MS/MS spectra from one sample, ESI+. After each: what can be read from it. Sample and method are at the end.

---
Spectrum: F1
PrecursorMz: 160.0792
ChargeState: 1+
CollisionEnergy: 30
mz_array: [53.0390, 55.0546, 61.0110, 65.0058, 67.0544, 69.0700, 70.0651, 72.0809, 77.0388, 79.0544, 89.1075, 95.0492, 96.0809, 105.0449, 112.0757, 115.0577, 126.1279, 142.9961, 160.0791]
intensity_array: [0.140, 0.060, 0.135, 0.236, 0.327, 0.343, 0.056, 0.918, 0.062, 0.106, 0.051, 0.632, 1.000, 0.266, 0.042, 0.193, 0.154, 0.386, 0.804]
ann: ["C4H5+", "C4H7+", "C2H5S+", "CH5OS+", "C5H7+", "C5H9+", "C4H8N+", "C4H10N+", "C6H5+", "C6H7+", null, "C6H7O+", "C6H10N+", null, "C6H10NO+", "C6H11S+", null, null, "precursor"]
Annotation: The ion is C7H14NOS+. (p = 0.98). Retention time: 11.0 min.

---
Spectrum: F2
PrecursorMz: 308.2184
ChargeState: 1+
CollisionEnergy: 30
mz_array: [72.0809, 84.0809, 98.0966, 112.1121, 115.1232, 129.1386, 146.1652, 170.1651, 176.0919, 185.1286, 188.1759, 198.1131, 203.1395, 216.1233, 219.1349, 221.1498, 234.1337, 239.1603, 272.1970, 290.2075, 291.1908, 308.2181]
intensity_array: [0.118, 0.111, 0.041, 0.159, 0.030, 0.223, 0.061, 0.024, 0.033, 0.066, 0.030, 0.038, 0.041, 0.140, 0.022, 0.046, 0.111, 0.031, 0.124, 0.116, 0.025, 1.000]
ann: ["C4H10N+", "C5H10N+", "C6H12N+", "C7H14N+", "C6H15N2+", "C7H17N2+", "C7H20N3+", "C9H20N3+", "C7H14NO4+", null, "C9H22N3O+", "C10H16NO3+", "C9H19N2O3+", "C10H18NO4+", "C9H19N2O4+", "C9H21N2O4+", "C10H20NO5+", "C9H23N2O5+", "C13H26N3O3+", "C13H28N3O4+", "C13H27N2O5+", "precursor"]
Annotation: Likely formula C13H29N3O5 ([M+H]+, ion C13H30N3O5+). Likely class: Organooxygen compounds. (p = 0.95). Retention time: 11.1 min.

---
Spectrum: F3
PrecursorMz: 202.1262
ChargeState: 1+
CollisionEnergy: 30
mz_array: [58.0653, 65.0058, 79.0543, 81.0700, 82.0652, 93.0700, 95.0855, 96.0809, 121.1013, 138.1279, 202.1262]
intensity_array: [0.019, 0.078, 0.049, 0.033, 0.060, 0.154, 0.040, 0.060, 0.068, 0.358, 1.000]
ann: [null, null, "C6H7+", "C6H9+", "C5H8N+ (*CCCCC#N)", "C7H9+", "C7H11+", "C6H10N+ (*CCCCCC#N)", "C9H13+", "C9H16N+ (*CCCCCCCCC#N)", "precursor"]
Annotation: [M+H]+, C10H19NOS, CS(=O)CCCCCCCCC#N, 9-methanesulfinylnonanenitrile [level 2]. Class: Organosulfur compounds > Sulfoxides. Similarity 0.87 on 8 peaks. Retention time: 11.1 min.

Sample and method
Sample origin: Arabidopsis thaliana
MS platform: Thermo Q Exactive HF hybrid Orbitrap
Run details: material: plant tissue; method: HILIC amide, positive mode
Title: Arabidopsis Nit1 knockout metabolomics
Accession: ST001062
